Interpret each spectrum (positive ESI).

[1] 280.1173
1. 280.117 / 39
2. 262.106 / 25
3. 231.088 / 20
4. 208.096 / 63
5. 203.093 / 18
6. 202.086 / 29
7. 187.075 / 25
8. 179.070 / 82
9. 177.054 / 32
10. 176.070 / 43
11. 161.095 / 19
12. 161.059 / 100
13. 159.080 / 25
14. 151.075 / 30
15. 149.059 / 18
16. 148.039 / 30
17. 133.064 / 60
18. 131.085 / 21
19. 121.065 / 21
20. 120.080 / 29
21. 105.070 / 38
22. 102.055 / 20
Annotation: Composition C14H18NO5+; not identified further. Elutes at 184 s.
Peak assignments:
- 280.117 C14H18NO5+ (precursor)
- 262.106 C14H16NO4+ (H2O lost)
- 231.088 C13H13NO3+•
- 208.096 C11H14NO3+ (C3H4O2 lost)
- 203.093 C12H13NO2+•
- 202.086 C12H12NO2+ (C2H6O3 lost)
- 187.075 C12H11O2+ (C2H7NO3 lost)
- 179.070 C10H11O3+ (C4H7NO2 lost)
- 177.054 C10H9O3+ (C4H9NO2 lost)
- 176.070 C10H10NO2+ (C4H8O3 lost)
- 161.095 C11H13O+ (C3H5NO4 lost)
- 161.059 C10H9O2+ (C4H9NO3 lost)
- 159.080 C11H11O+ (C3H7NO4 lost)
- 151.075 C9H11O2+ (C5H7NO3 lost)
- 149.059 C9H9O2+ (C5H9NO3 lost)
- 148.039 C8H6NO2+ (C6H12O3 lost)
- 133.064 C9H9O+ (C5H9NO4 lost)
- 131.085 C10H11+ (C4H7NO5 lost)
- 121.065 C8H9O+ (C6H9NO4 lost)
- 120.080 C8H10N+ (C6H8O5 lost)
- 105.070 C8H9+ (C6H9NO5 lost)
- 102.055 C4H8NO2+ (C10H10O3 lost)

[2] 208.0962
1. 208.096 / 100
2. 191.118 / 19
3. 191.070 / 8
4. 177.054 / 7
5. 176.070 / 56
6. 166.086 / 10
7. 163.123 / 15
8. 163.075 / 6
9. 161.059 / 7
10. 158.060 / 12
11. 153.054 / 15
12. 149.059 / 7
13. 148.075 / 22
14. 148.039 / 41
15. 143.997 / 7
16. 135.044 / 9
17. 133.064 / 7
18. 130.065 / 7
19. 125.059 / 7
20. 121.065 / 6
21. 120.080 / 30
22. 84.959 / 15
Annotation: Ion formula probably C11H14NO3+. Elutes at 182 s.
Peak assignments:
- 208.096 C11H14NO3+ (precursor)
- 191.070 C11H11O3+ (NH3 lost)
- 177.054 C10H9O3+ (CH5N lost)
- 176.070 C10H10NO2+ (CH4O lost)
- 166.086 C9H12NO2+ (C2H2O lost)
- 163.075 C10H11O2+ (CH3NO lost)
- 161.059 C10H9O2+ (CH5NO lost)
- 158.060 C10H8NO+ (CH6O2 lost)
- 153.054 C8H9O3+ (C3H5N lost)
- 149.059 C9H9O2+ (C2H5NO lost)
- 148.075 C9H10NO+ (C2H4O2 lost)
- 148.039 C8H6NO2+ (C3H8O lost)
- 135.044 C8H7O2+ (C3H7NO lost)
- 133.064 C9H9O+ (C2H5NO2 lost)
- 130.065 C9H8N+ (C2H6O3 lost)
- 125.059 C7H9O2+ (C4H5NO lost)
- 121.065 C8H9O+ (C3H5NO2 lost)
- 120.080 C8H10N+ (C3H4O3 lost)

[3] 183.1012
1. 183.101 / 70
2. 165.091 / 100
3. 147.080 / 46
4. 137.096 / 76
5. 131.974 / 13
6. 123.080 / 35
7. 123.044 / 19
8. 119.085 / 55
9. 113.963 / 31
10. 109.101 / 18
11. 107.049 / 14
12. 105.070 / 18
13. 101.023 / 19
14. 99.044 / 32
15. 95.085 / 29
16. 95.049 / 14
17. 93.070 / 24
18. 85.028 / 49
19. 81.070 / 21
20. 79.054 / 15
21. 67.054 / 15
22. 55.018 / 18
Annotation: Composition C10H15O3+; not identified further. Elutes at 187 s.
Peak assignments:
- 183.101 C10H15O3+ (precursor)
- 165.091 C10H13O2+ (H2O lost)
- 147.080 C10H11O+ (2 H2O lost)
- 137.096 C9H13O+ (CH2O2 lost)
- 123.080 C8H11O+ (C2H4O2 lost)
- 123.044 C7H7O2+ (C3H8O lost)
- 119.085 C9H11+ (CH2O2 + H2O lost)
- 109.101 C8H13+ (C2H2O3 lost)
- 107.049 C7H7O+ (C3H8O2 lost)
- 105.070 C8H9+ (C2H6O3 lost)
- 101.023 C4H5O3+ (C6H10 lost)
- 99.044 C5H7O2+ (C5H8O lost)
- 95.085 C7H11+ (C3H4O3 lost)
- 95.049 C6H7O+ (C4H8O2 lost)
- 93.070 C7H9+ (C3H6O3 lost)
- 85.028 C4H5O2+ (C6H10O lost)
- 81.070 C6H9+ (C4H6O3 lost)
- 79.054 C6H7+ (C4H8O3 lost)
- 67.054 C5H7+ (C5H8O3 lost)
- 55.018 C3H3O+ (C7H12O2 lost)

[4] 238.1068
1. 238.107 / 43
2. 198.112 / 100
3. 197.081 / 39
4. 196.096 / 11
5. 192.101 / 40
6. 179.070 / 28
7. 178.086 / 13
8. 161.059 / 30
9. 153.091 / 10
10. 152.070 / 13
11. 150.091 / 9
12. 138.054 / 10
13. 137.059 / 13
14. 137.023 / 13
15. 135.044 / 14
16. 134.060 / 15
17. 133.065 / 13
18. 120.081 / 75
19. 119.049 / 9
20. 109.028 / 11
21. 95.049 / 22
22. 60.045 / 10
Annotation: Composition C12H16NO4+; not identified further. Elutes at 186 s.
Peak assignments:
- 238.107 C12H16NO4+ (precursor)
- 197.081 C10H13O4+ (C2H3N lost)
- 196.096 C10H14NO3+ (C2H2O lost)
- 192.101 C11H14NO2+ (CH2O2 lost)
- 179.070 C10H11O3+ (C2H5NO lost)
- 178.086 C10H12NO2+ (C2H4O2 lost)
- 161.059 C10H9O2+ (C2H7NO2 lost)
- 153.091 C9H13O2+ (C3H3NO2 lost)
- 152.070 C8H10NO2+ (C4H6O2 lost)
- 150.091 C9H12NO+ (C3H4O3 lost)
- 138.054 C7H8NO2+ (C5H8O2 lost)
- 137.059 C8H9O2+ (C4H7NO2 lost)
- 137.023 C7H5O3+ (C5H11NO lost)
- 135.044 C8H7O2+ (C4H9NO2 lost)
- 134.060 C8H8NO+ (C4H8O3 lost)
- 133.065 C9H9O+ (C3H7NO3 lost)
- 120.081 C8H10N+ (C4H6O4 lost)
- 119.049 C8H7O+ (C4H9NO3 lost)
- 109.028 C6H5O2+ (C6H11NO2 lost)
- 95.049 C6H7O+ (C6H9NO3 lost)
- 60.045 C2H6NO+ (C10H10O3 lost)

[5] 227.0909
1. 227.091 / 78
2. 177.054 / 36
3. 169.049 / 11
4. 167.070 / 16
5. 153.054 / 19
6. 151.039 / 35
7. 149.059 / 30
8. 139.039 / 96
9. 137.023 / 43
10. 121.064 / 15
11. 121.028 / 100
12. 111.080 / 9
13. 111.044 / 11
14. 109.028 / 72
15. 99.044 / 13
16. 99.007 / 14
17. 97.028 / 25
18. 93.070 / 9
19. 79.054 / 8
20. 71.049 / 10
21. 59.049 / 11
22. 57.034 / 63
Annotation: Likely formula C11H14O5 ([M+H]+, ion C11H15O5+). Elutes at 182 s.
Candidates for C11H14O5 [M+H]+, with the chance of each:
- Sarracenin, COC(=O)C1=COC2OC3CC1C2C(C)O3: 19%
- COC(=O)C1=COC2OC3OC(C)CC2C13: 6%
- (2'-oxodelitpyrone A, CCC(=O)C(O)c1c(OC)cc(=O)oc1C: 3%
- not listed: 72%
Peak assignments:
- 227.091 C11H15O5+ (precursor)
- 177.054 C10H9O3+ (CH6O2 lost)
- 169.049 C8H9O4+ (C3H6O lost)
- 167.070 C9H11O3+ (C2H4O2 lost)
- 153.054 C8H9O3+ (C3H6O2 lost)
- 151.039 C8H7O3+ (C3H8O2 lost)
- 149.059 C9H9O2+ (C2H6O3 lost)
- 139.039 C7H7O3+ (C4H8O2 lost)
- 137.023 C7H5O3+ (C4H10O2 lost)
- 121.064 C8H9O+ (C3H6O4 lost)
- 121.028 C7H5O2+ (C4H10O3 lost)
- 111.080 C7H11O+ (C4H4O4 lost)
- 111.044 C6H7O2+ (C5H8O3 lost)
- 109.028 C6H5O2+ (C5H10O3 lost)
- 99.044 C5H7O2+ (C6H8O3 lost)
- 99.007 C4H3O3+ (C7H12O2 lost)
- 97.028 C5H5O2+ (C6H10O3 lost)
- 93.070 C7H9+ (C4H6O5 lost)
- 79.054 C6H7+ (C5H8O5 lost)
- 71.049 C4H7O+ (C7H8O4 lost)
- 59.049 C3H7O+ (C8H8O4 lost)
- 57.034 C3H5O+ (C8H10O4 lost)

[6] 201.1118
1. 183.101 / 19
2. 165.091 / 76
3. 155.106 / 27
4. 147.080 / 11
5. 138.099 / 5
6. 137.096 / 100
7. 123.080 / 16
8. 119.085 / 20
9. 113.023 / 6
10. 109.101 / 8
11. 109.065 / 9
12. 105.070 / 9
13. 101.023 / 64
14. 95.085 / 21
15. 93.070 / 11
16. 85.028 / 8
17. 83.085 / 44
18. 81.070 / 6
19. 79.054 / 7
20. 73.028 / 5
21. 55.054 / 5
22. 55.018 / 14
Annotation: Composition C10H17O4+; not identified further. Elutes at 186 s.
Peak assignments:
- 183.101 C10H15O3+ (H2O lost)
- 165.091 C10H13O2+ (2 H2O lost)
- 155.106 C9H15O2+ (CH2O2 lost)
- 147.080 C10H11O+ (3 H2O lost)
- 137.096 C9H13O+ (CH2O2 + H2O lost)
- 123.080 C8H11O+ (C2H6O3 lost)
- 119.085 C9H11+ (CH6O4 lost)
- 113.023 C5H5O3+ (C5H12O lost)
- 109.101 C8H13+ (C2H4O4 lost)
- 109.065 C7H9O+ (C3H8O3 lost)
- 105.070 C8H9+ (C2H8O4 lost)
- 101.023 C4H5O3+ (C6H12O lost)
- 95.085 C7H11+ (C3H6O4 lost)
- 93.070 C7H9+ (C3H8O4 lost)
- 85.028 C4H5O2+ (C6H12O2 lost)
- 83.085 C6H11+ (C4H6O4 lost)
- 81.070 C6H9+ (C4H8O4 lost)
- 79.054 C6H7+ (C4H10O4 lost)
- 73.028 C3H5O2+ (C7H12O2 lost)
- 55.054 C4H7+ (C6H10O4 lost)
- 55.018 C3H3O+ (C7H14O3 lost)

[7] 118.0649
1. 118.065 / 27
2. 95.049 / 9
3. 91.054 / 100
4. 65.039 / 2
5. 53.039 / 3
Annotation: Composition C8H8N+; not identified further. Elutes at 182 s.
Peak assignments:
- 118.065 C8H8N+ (precursor)
- 91.054 C7H7+ (HCN lost)

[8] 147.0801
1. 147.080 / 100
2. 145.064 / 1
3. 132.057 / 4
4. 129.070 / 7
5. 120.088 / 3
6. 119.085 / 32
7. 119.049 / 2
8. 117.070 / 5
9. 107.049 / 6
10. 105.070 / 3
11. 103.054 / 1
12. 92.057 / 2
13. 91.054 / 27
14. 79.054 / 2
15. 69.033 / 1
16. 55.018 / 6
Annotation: Composition C10H11O+; not identified further. Elutes at 182 s.
Peak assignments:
- 147.080 C10H11O+ (precursor)
- 132.057 C9H8O+•
- 129.070 C10H9+ (H2O lost)
- 119.085 C9H11+ (CO lost)
- 119.049 C8H7O+ (C2H4 lost)
- 117.070 C9H9+ (CH2O lost)
- 107.049 C7H7O+ (C3H4 lost)
- 105.070 C8H9+ (C2H2O lost)
- 91.054 C7H7+ (C3H4O lost)
- 79.054 C6H7+ (C4H4O lost)
- 55.018 C3H3O+ (C7H8 lost)

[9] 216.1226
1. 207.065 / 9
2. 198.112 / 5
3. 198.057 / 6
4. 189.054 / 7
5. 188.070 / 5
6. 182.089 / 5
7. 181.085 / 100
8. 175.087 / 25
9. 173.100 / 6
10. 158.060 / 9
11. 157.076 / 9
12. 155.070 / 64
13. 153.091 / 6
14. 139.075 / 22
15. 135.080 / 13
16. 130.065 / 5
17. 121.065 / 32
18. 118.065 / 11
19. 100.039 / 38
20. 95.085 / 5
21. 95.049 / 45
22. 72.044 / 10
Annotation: Composition C10H18NO4+; not identified further. Elutes at 185 s.
Peak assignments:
- 198.112 C10H16NO3+ (H2O lost)
- 181.085 C10H13O3+ (H2O + NH3 lost)
- 155.070 C8H11O3+ (C2H7NO lost)
- 153.091 C9H13O2+ (CH5NO2 lost)
- 139.075 C8H11O2+ (C2H7NO2 lost)
- 135.080 C9H11O+ (CH7NO3 lost)
- 130.065 C9H8N+ (CH10O4 lost)
- 121.065 C8H9O+ (C2H9NO3 lost)
- 118.065 C8H8N+ (C2H10O4 lost)
- 100.039 C4H6NO2+ (C6H12O2 lost)
- 95.085 C7H11+ (C3H7NO4 lost)
- 95.049 C6H7O+ (C4H11NO3 lost)
- 72.044 C3H6NO+ (C7H12O3 lost)

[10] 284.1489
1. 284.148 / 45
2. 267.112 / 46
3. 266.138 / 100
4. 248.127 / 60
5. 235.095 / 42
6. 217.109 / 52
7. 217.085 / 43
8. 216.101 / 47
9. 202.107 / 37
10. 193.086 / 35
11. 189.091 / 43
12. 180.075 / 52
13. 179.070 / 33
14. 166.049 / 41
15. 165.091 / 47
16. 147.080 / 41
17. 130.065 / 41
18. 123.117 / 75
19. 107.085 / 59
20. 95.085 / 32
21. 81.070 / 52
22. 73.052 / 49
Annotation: Ion formula probably C14H22NO5+. Elutes at 188 s.
Peak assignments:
- 284.148 C14H22NO5+ (precursor)
- 266.138 C14H20NO4+ (H2O lost)
- 248.127 C14H18NO3+ (2 H2O lost)
- 235.095 C13H15O4+ (CH7NO lost)
- 217.109 C13H15NO2+•
- 217.085 C13H13O3+ (CH9NO2 lost)
- 216.101 C13H14NO2+ (CH8O3 lost)
- 202.107 C9H16NO4+ (C5H6O lost)
- 193.086 C11H13O3+ (C3H9NO2 lost)
- 189.091 C12H13O2+ (C2H9NO3 lost)
- 179.070 C10H11O3+ (C4H11NO2 lost)
- 166.049 C8H8NO3+ (C6H14O2 lost)
- 165.091 C10H13O2+ (C4H9NO3 lost)
- 147.080 C10H11O+ (C4H11NO4 lost)
- 130.065 C9H8N+ (C5H14O5 lost)
- 123.117 C9H15+ (C5H7NO5 lost)
- 107.085 C8H11+ (C6H11NO5 lost)
- 95.085 C7H11+ (C7H11NO5 lost)
- 81.070 C6H9+

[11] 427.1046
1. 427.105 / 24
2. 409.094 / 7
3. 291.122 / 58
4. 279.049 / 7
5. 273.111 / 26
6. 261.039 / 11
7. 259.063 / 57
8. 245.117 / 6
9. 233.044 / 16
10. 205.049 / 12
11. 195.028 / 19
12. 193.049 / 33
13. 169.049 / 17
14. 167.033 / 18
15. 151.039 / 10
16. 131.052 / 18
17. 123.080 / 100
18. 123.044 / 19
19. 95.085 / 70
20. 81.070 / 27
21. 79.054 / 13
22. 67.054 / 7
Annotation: Likely formula C19H22O9S ([M+H]+, ion C19H23O9S+). Class: Macrolides and analogues. Elutes at 183 s.
Candidates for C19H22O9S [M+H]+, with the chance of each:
- CC1CCCC(S(=O)CC(=O)C(=O)O)CC(=O)c2c(O)cc(O)cc2CC(=O)O1 (in silico): 7%
- Cyclosulfoxicurvularin, CC1CCCC2C(C(=O)c3c(O)cc(O)cc3CC(=O)O1)C(O)(C(=O)O)C[S+]2[O-]: 5%
- not listed: 88%
Peak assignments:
- 427.105 C19H23O9S+ (precursor)
- 409.094 C19H21O8S+ (H2O lost)
- 291.122 C16H19O5+ (C3H4O4S lost)
- 279.049 C13H11O7+ (C6H12O2S lost)
- 273.111 C16H17O4+ (C3H6O5S lost)
- 261.039 C13H9O6+ (C6H14O3S lost)
- 259.063 C11H15O5S+ (C8H8O4 lost)
- 245.117 C15H17O3+ (C4H6O6S lost)
- 233.044 C12H9O5+ (C7H14O4S lost)
- 205.049 C11H9O4+
- 195.028 C9H7O5+
- 193.049 C10H9O4+
- 169.049 C8H9O4+
- 167.033 C8H7O4+
- 151.039 C8H7O3+
- 131.052 C6H11OS+
- 123.080 C8H11O+
- 123.044 C7H7O2+
- 95.085 C7H11+
- 81.070 C6H9+
- 79.054 C6H7+
- 67.054 C5H7+

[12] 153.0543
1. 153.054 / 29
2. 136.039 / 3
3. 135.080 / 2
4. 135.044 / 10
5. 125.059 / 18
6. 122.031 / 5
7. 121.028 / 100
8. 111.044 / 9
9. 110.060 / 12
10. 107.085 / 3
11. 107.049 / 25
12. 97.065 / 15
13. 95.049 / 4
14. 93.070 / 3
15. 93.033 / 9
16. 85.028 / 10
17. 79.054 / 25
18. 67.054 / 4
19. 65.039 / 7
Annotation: Composition C8H9O3+; not identified further. Elutes at 190 s.
Peak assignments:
- 153.054 C8H9O3+ (precursor)
- 135.044 C8H7O2+ (H2O lost)
- 125.059 C7H9O2+ (CO lost)
- 121.028 C7H5O2+ (CH4O lost)
- 111.044 C6H7O2+ (C2H2O lost)
- 107.049 C7H7O+ (CH2O2 lost)
- 97.065 C6H9O+ (C2O2 lost)
- 93.033 C6H5O+ (C2H4O2 lost)
- 85.028 C4H5O2+ (C4H4O lost)
- 79.054 C6H7+ (C2H2O3 lost)
- 65.039 C5H5+ (C3H4O3 lost)

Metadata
Species: Alternaria
MS platform: Q Exactive
Sample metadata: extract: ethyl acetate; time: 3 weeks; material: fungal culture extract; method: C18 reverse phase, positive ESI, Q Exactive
Study: Chemical and Genetic Fungal Diversity
Keywords: LCMS, ALTERNARIA
